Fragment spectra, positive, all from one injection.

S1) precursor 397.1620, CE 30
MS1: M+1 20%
89.0557 77
91.9670 62
116.9394 74
134.9598 70
154.0501 489 C7H8NO3+
168.0659 999 C8H10NO3+
182.0820 109 C9H12NO3+
194.0452 748 C9H8NO4+
208.0609 291 C10H10NO4+
240.0881 192 C11H14NO5+
Ion formula C18H25N2O8+; adduct and structure open. Estimated probability 0.91. Retention 4.9 min.

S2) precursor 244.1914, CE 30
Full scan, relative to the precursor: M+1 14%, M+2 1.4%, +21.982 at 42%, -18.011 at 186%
81.0700 160 C6H9+
83.0856 181 C6H11+
97.1014 113 C7H13+
107.0859 112 C8H11+
163.1486 370 C12H19+
180.1752 549 C12H22N+
181.1602 182 C12H21O+
198.1872 135
226.1810 999 C13H24NO2+
227.1882 114
C13H26NO3+; most likely C13H25NO3 as [M+H]+. No structure assigned. Class: Fatty Acyls. Estimated probability 0.97. Retention 4.9 min.
Ranked candidates for C13H25NO3 [M+H]+: 13-amino-13-oxotridecanoic acid, NC(=O)CCCCCCCCCCCC(=O)O (in silico): 21% | other: 79%

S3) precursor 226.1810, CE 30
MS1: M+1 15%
69.0701 371 C5H9+
81.0702 665 C6H9+
83.0857 839 C6H11+
95.0858 590 C7H11+
97.1015 517 C7H13+
107.0856 343 C8H11+
121.1014 351 C9H13+
163.1487 661 C12H19+
180.1752 999 C12H22N+
226.1817 432 C13H24NO2+ precursor
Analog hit: FA 13:1;O2 | [M+H-H2O]+ | delta -0.9840 | +HN -O. Ion formula C13H24NO2+. Suggests O replaced by NH (such as acid to amide). The link is tentative. Possibly an in-source product of S2. Retention 4.9 min.

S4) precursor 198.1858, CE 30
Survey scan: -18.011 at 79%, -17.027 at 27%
55.0544 366 C4H7+
69.0704 496 C5H9+
74.0968 953 C4H12N+
83.0859 999 C6H11+
91.0546 388 C7H7+
97.1015 574 C7H13+
100.0761 613 C5H10NO+
163.1487 582 C12H19+
181.1597 420 C12H21O+
198.1852 431 C12H24NO+ precursor
Ion formula C12H24NO+; adduct and structure open. Estimated probability 1.00. Retention 5.0 min.

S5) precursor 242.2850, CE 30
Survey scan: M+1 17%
57.0700 18 C4H9+
142.1596 107 C9H20N+
184.2077 43
186.2224 54 C12H28N+
187.2250 19
226.1817 21
242.2851 999 C16H36N+ precursor
Ion formula C16H36N+; adduct and structure open. Class: Organonitrogen compounds. Estimated probability 1.00. Retention 5.0 min.

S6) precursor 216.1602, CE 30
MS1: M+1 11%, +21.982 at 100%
86.0967 973 C5H12N+
104.0401 88
128.1075 999 C7H14NO+
170.1182 592 C9H16NO2+
174.1494 190 C9H20NO2+
C11H21NO3, seen as [M+H]+; assigned to Ethyl 3-(N-butylacetamido)propionate, CCCCN(CCC(=O)OCC)C(C)=O. Class: Carboxylic acids and derivatives. Estimated probability 0.96. Retention 5.1 min.
Ranked candidates for C11H21NO3 [M+H]+: Ethyl 3-(N-butylacetamido)propionate, CCCCN(CCC(=O)OCC)C(C)=O: 96% | other: 4%

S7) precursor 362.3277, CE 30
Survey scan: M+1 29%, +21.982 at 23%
88.0761 55 C4H10NO+
102.0913 51 C5H12NO+
256.2642 905 C16H34NO+
257.2661 143
300.2931 121
344.3182 126
362.3278 999 C20H44NO4+ precursor
C20H44NO4+; most likely C20H43NO4 as [M+H]+. No structure assigned. Estimated probability 0.97. Retention 5.2 min.
Ranked candidates for C20H43NO4 [M+H]+: CCCCCCCCCCCCN(CCO)CCOCCOCCO (in silico): 15% | CCCCCCCCCCCCN(CCOCCO)CCOCCO: 6% | other: 79%

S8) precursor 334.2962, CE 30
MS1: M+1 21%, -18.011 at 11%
58.0654 47 C3H8N+
74.0602 44 C3H8NO+
86.0605 57 C4H8NO+
102.0915 64 C5H12NO+
166.1085 66 C6H16NO4+
202.1075 64
242.2493 311 C15H32NO+
286.2755 120 C17H36NO2+
334.2967 999 C18H40NO4+ precursor
Ion formula C18H40NO4+; adduct and structure open. Estimated probability 0.99. Retention 5.2 min.

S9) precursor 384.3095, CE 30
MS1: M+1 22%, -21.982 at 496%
59.0493 8 C3H7O+
67.0545 8 C5H7+
81.0702 16 C6H9+
95.0856 9 C7H11+
97.0649 9 C6H9O+
102.0912 30 C5H12NO+
109.1013 8 C8H13+
123.1171 21 C9H15+
202.1087 19
384.3094 999 C20H43NNaO4+ precursor
C20H43NNaO4+; most likely C20H43NO4 as [M+Na]+. No structure assigned. Another ion of the same compound would help confirm this. Estimated probability 0.91. Retention 5.2 min.

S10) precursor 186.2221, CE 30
55.9344 305
57.0700 999 C4H9+
71.0861 734 C5H11+
85.1015 326 C6H13+
100.9674 504
114.9723 327
119.9511 150
119.9754 267
163.9402 267
186.2226 542 C12H28N+ precursor
Ion formula C12H28N+; adduct and structure open. Class: Organonitrogen compounds. Estimated probability 1.00. Retention 5.2 min.

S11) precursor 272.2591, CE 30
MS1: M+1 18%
100.0761 93 C5H10NO+
230.1408 64
254.2486 999 C16H32NO+
255.2518 106
272.2592 354 C16H34NO2+ precursor
Ion formula C16H34NO2+; adduct and structure open. Possibly formed in the source. Estimated probability 1.00. Retention 5.2 min.

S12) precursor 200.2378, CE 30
57.0700 256 C4H9+
71.0857 150 C5H11+
74.0969 102 C4H12N+
114.9716 94
200.2383 999 C13H30N+ precursor
Ion formula C13H30N+; adduct and structure open. Class: Organonitrogen compounds. Estimated probability 1.00. Retention 5.3 min.

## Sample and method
Species: Acinetobacter johnsonii
Mass spectrometer: Thermo Orbitrap Exploris 120
Group: psychrophile
Treatment: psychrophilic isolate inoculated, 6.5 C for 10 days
Method: positive ion mode
Strain: isolate F22
Material: sterilized milk culture
Run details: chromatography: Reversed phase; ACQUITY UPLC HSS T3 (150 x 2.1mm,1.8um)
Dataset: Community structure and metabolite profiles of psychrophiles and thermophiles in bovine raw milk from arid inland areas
